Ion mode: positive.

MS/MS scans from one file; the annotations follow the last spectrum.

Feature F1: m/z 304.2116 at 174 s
tall at m/z 85.0286 [C4H5O2+] 304.2116 [precursor].
medium at m/z 60.0813 [C3H10N+] 145.0498 [C6H9O4+].
short at m/z 70.0655 83.0857 86.0320 97.1014 [C7H13+] 103.0391 [C4H7O3+] 125.0963 [C8H13O+] 143.1068 144.1018 [C7H14NO2+] 227.1282 [C12H19O4+ (C3H11NO lost)] 245.1391 [C12H21O5+ (C3H9N lost)].
Feature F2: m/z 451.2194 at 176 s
tall at m/z 120.0810 [C8H10N+].
medium at m/z 86.0967 [C5H12N+] 143.1182 [C7H15N2O+] 281.1133 [C13H17N2O5+].
short at m/z 70.0655 [C4H8N+] 72.0812 84.0447 84.0810 121.0844 129.1022 171.1131 [C8H15N2O2+] 273.1599 282.1171 318.1812.
Feature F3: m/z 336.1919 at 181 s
tall at m/z 86.0966 [C5H12N+] 143.1181 [C7H15N2O+].
medium at m/z 120.0809 [C8H10N+] 166.0865 [C9H12NO2+] 171.1131 [C8H15N2O2+].
short at m/z 70.0655 121.0844 144.1225.
Feature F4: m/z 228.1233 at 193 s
tall at m/z 182.1179 [C10H16NO2+ (CH2O2 lost)].
medium at m/z 114.0552 [C5H8NO2+] 126.0551 [C6H8NO2+].
short at m/z 69.0703 84.0446 98.0603 140.0708 [C7H10NO2+ (C4H8O2 lost)] 140.1070 163.9407 164.1073 183.1213.
Feature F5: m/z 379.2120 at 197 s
tall at m/z 121.0650 [C8H9O+] 379.2122 [precursor].
medium at m/z 97.0649 [C6H9O+] 123.0806 [C8H11O+] 145.1013 [C11H13+] 147.1170 [C11H15+] 157.1015 [C12H13+] 267.1744 [C19H23O+] 268.1817 [C19H24O+•] 279.1743 [C20H23O+] 297.1848 [C20H25O2+ (CH6O4 lost)] 307.1692 [C21H23O2+ (H8O4 lost)] 325.1800 [C21H25O3+ (3 H2O lost)] 343.1910 [C21H27O4+ (2 H2O lost)].
Feature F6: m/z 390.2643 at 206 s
tall at m/z 390.2646 [precursor].
medium at m/z 74.0605 [C3H8NO+] 130.0863 [C6H12NO2+] 149.0237 [C8H5O3+].
short at m/z 70.0655 [C4H8N+] 71.0861 [C5H11+] 72.0815 [C4H10N+] 86.0965 [C5H12N+] 112.0756 [C6H10NO+] 120.0809 [C8H10N+] 161.0969 [C11H13O+] 311.2004 [C21H27O2+ (C2H9NO2 lost)] 354.2424 [C23H32NO2+ (2 H2O lost)] 372.2517.
Feature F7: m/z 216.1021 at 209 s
tall at m/z 91.0543 [C7H7+] 216.1023 [precursor].
medium at m/z 85.0286 [C4H5O2+] 156.0813 [C11H10N+ (C2H4O2 lost)] 157.0266 173.0837 [C11H11NO+•] 174.0917 [C11H12NO+ (C2H2O lost)] 198.1858.
short at m/z 117.0704 [C9H9+ (C4H5NO2 lost)] 170.0970 [C12H12N+ (CH2O2 lost)] 172.0756 [C11H10NO+ (C2H4O lost)] 198.1491.
Feature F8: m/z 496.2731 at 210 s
tall at m/z 126.0221 [C2H8NO3S+].
medium at m/z 70.0656 [C4H8N+] 86.0965 [C5H12N+] 335.2368 [C24H31O+] 353.2484 [C24H33O2+].
short at m/z 72.0812 [C4H10N+] 95.0858 [C7H11+] 120.0811 [C8H10N+] 129.1025 147.1168 [C11H15+] 157.1012 [C12H13+] 159.1171 [C12H15+] 175.1121 [C12H15O+] 208.0643 [C7H14NO4S+].

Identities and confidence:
F1 (304.2116): [M+H]+ of CAR 8:0;O, C15H29NO5 (rule-based lipid annotation).
F2 (451.2194): Ion C21H31N4O7+, likely [M+H]+ of C21H30N4O7; structure open. (p = 0.99)
F3 (336.1919): Ion C17H26N3O4+, likely [M+H]+ of C17H25N3O4; structure open.
Chance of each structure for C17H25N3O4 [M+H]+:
  Gly-Leu-Phe, CC(C)CC(NC(=O)CN)C(=O)NC(Cc1ccccc1)C(=O)O (0.20)
  Leu-Gly-Phe, CC(C)CC(N)C(=O)NCC(=O)NC(Cc1ccccc1)C(=O)O (0.05)
  Val-Ala-Phe, CC(NC(=O)C(N)C(C)C)C(=O)NC(Cc1ccccc1)C(=O)O (0.04)
  not listed (0.71)
F4 (228.1233): Ion C11H18NO4+, likely [M+H]+ of C11H17NO4; structure open.
Chance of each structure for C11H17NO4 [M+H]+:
  2-(2,6-dioxopiperidin-1-yl)-4-methylpentanoic acid, CC(C)CC(C(=O)O)N1C(=O)CCCC1=O (0.15)
  2-(2,6-dioxopiperidin-1-yl)-3-methylpentanoic acid, CCC(C)C(C(=O)O)N1C(=O)CCCC1=O (0.14)
  2-(2,6-dioxopiperidin-1-yl)hexanoic acid, CCCCC(C(=O)O)N1C(=O)CCCC1=O (0.08)
  not listed (0.63)
F5 (379.2120): Ion C21H31O6+, likely [M+H]+ of C21H30O6; structure open. (p = 0.99).
Chance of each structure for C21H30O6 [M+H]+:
  CC12CCC(=O)C=C1CCC1C2C(O)CC2(C)C1CCC2(O)C(=O)C(O)O (0.15)
  18-hydroxycortisol, CC12CCC(=O)C=C1CCC1C2C(O)CC2(CO)C1CCC2(O)C(=O)CO (0.08)
  CC12CCC(=O)C=C1CC(O)C1C2C(O)CC2(C)C1CCC2(O)C(=O)CO (0.05)
  CC12CCC(=O)C=C1CCC1C2C(O)CC23COC(O)(CO)C2(O)CCC13 (0.05)
  CC12CCC(=O)C=C1CCC1C2C(O)CC2(C)C(O)(C(=O)CO)CCC12O (0.04)
  not listed (0.63)
F6 (390.2643): Ion formula C23H36NO4+; adduct and structure open. (p = 0.99)
F7 (216.1021): Ion formula C13H14NO2+; adduct and structure open. (p = 0.96)
F8 (496.2731): Ion C26H42NO6S+, likely [M+H]+ of C26H41NO6S; structure open. Likely class: Steroids and steroid derivatives.
